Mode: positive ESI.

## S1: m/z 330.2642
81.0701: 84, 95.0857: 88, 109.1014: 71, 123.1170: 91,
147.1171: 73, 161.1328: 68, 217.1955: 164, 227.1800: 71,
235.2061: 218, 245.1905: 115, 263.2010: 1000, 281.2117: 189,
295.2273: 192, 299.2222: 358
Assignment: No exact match. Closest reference: Nephrosteranic acid, CCCCCCCCCCCC1OC(=O)C(C)C1C(=O)O ([M+NH4]+ 316.2482), shifted by +14.0157 (+CH2). Likely C18H32O4, observed as [M+NH4]+. Treat the relationship as a lead only. Retention 641 s.
Assigned peaks: m/z 81.0701 C6H9+; m/z 95.0857 C7H11+; m/z 109.1014 C8H13+; m/z 123.1170 C9H15+; m/z 147.1171 C11H15+; m/z 161.1328 C12H17+; m/z 217.1955 C16H25+; m/z 235.2061 C16H27O+ (C2H9NO3 lost); m/z 245.1905 C17H25O+ (CH11NO3 lost); m/z 263.2010 C17H27O2+ (CH9NO2 lost); m/z 281.2117 C17H29O3+ (CH7NO lost); m/z 295.2273 C18H31O3+ (H2O + NH3 lost); m/z 299.2222 C17H31O4+ (CH5N lost)

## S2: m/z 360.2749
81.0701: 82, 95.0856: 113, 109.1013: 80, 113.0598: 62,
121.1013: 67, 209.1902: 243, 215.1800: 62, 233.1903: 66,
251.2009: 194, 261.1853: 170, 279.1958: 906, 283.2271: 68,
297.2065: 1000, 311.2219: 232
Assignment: Composition C19H38NO5+; not identified further. Retention 641 s.
Assigned peaks: m/z 81.0701 C6H9+; m/z 95.0856 C7H11+; m/z 109.1013 C8H13+; m/z 113.0598 C6H9O2+; m/z 121.1013 C9H13+; m/z 209.1902 C14H25O+; m/z 215.1800 C16H23+; m/z 233.1903 C16H25O+; m/z 251.2009 C16H27O2+; m/z 261.1853 C17H25O2+ (C2H13NO3 lost); m/z 279.1958 C17H27O3+ (C2H11NO2 lost); m/z 283.2271 C17H31O3+ (C2H7NO2 lost); m/z 297.2065 C17H29O4+ (C2H9NO lost); m/z 311.2219 C18H31O4+ (CH7NO lost)

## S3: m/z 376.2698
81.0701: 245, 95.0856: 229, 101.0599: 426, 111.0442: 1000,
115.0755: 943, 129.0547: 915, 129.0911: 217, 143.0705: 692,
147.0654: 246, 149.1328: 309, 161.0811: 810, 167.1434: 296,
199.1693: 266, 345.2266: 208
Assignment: Likely formula C19H34O6 ([M+NH4]+, ion C19H38NO6+). Class: Fatty Acyls. Retention 643 s.
Assigned peaks: m/z 81.0701 C6H9+; m/z 95.0856 C7H11+; m/z 101.0599 C5H9O2+; m/z 111.0442 C6H7O2+; m/z 115.0755 C6H11O2+; m/z 129.0547 C6H9O3+; m/z 129.0911 C7H13O2+; m/z 143.0705 C7H11O3+; m/z 147.0654 C6H11O4+; m/z 149.1328 C11H17+; m/z 161.0811 C7H13O4+; m/z 167.1434 C11H19O+; m/z 199.1693 C12H23O2+; m/z 345.2266 C18H33O6+ (CH5N lost)

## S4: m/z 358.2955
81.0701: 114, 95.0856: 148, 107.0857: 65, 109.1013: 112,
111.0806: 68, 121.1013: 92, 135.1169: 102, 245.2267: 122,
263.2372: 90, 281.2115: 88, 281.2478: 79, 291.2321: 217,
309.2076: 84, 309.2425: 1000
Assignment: Likely formula C20H36O4 ([M+NH4]+, ion C20H40NO4+). Retention 643 s.
Assigned peaks: m/z 81.0701 C6H9+; m/z 95.0856 C7H11+; m/z 107.0857 C8H11+; m/z 109.1013 C8H13+; m/z 111.0806 C7H11O+; m/z 121.1013 C9H13+; m/z 135.1169 C10H15+; m/z 245.2267 C18H29+; m/z 263.2372 C18H31O+ (C2H9NO3 lost); m/z 281.2115 C17H29O3+ (C3H11NO lost); m/z 281.2478 C18H33O2+ (C2H7NO2 lost); m/z 291.2321 C19H31O2+ (CH9NO2 lost); m/z 309.2425 C19H33O3+ (CH7NO lost)

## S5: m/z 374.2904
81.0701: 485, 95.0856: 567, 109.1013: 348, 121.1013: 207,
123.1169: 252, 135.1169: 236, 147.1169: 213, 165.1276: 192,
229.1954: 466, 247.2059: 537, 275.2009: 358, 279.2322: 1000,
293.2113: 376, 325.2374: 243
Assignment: Composition C20H40NO5+; not identified further. Retention 646 s.
Assigned peaks: m/z 81.0701 C6H9+; m/z 95.0856 C7H11+; m/z 109.1013 C8H13+; m/z 121.1013 C9H13+; m/z 123.1169 C9H15+; m/z 135.1169 C10H15+; m/z 147.1169 C11H15+; m/z 165.1276 C11H17O+; m/z 229.1954 C17H25+; m/z 247.2059 C17H27O+; m/z 275.2009 C18H27O2+ (C2H13NO3 lost); m/z 279.2322 C18H31O2+ (C2H9NO3 lost); m/z 293.2113 C18H29O3+ (C2H11NO2 lost); m/z 325.2374 C19H33O4+ (CH7NO lost)

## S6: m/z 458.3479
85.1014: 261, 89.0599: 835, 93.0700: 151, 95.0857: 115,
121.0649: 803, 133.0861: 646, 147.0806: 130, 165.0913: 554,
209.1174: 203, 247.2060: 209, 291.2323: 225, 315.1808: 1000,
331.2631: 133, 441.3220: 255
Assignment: Composition C25H48NO6+; not identified further. Class: Benzene and substituted derivatives. Retention 647 s.
Assigned peaks: m/z 85.1014 C6H13+; m/z 93.0700 C7H9+; m/z 95.0857 C7H11+; m/z 121.0649 C8H9O+; m/z 147.0806 C10H11O+; m/z 165.0913 C10H13O2+; m/z 209.1174 C12H17O3+; m/z 247.2060 C17H27O+; m/z 315.1808 C16H27O6+; m/z 331.2631 C22H35O2+; m/z 441.3220 C25H45O6+ (NH3 lost)

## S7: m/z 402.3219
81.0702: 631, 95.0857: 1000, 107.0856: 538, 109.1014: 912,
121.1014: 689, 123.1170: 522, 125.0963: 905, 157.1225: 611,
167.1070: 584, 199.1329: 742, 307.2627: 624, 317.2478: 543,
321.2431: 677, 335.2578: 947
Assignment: Composition C22H44NO5+; not identified further. Retention 648 s.
Assigned peaks: m/z 81.0702 C6H9+; m/z 95.0857 C7H11+; m/z 107.0856 C8H11+; m/z 109.1014 C8H13+; m/z 121.1014 C9H13+; m/z 123.1170 C9H15+; m/z 125.0963 C8H13O+; m/z 157.1225 C9H17O2+; m/z 167.1070 C10H15O2+; m/z 199.1329 C11H19O3+; m/z 307.2627 C20H35O2+ (C2H9NO3 lost); m/z 317.2478 C21H33O2+ (CH11NO3 lost); m/z 321.2431 C20H33O3+ (C2H11NO2 lost); m/z 335.2578 C21H35O3+ (CH9NO2 lost)

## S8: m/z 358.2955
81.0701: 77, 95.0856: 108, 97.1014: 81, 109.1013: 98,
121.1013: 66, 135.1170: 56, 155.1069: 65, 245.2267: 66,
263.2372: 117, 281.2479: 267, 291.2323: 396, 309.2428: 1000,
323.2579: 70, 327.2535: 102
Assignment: Composition C20H40NO4+; not identified further. Retention 650 s.
Assigned peaks: m/z 81.0701 C6H9+; m/z 95.0856 C7H11+; m/z 97.1014 C7H13+; m/z 109.1013 C8H13+; m/z 121.1013 C9H13+; m/z 135.1170 C10H15+; m/z 155.1069 C9H15O2+; m/z 245.2267 C18H29+; m/z 263.2372 C18H31O+ (C2H9NO3 lost); m/z 281.2479 C18H33O2+ (C2H7NO2 lost); m/z 291.2323 C19H31O2+ (CH9NO2 lost); m/z 309.2428 C19H33O3+ (CH7NO lost); m/z 323.2579 C20H35O3+ (H2O + NH3 lost); m/z 327.2535 C19H35O4+ (CH5N lost)

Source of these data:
MS platform: Q Exactive
Study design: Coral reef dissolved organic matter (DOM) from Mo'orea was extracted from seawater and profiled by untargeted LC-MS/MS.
Method: Q Exactive LC-MS/MS, PPL extract
Run type: standard
Title: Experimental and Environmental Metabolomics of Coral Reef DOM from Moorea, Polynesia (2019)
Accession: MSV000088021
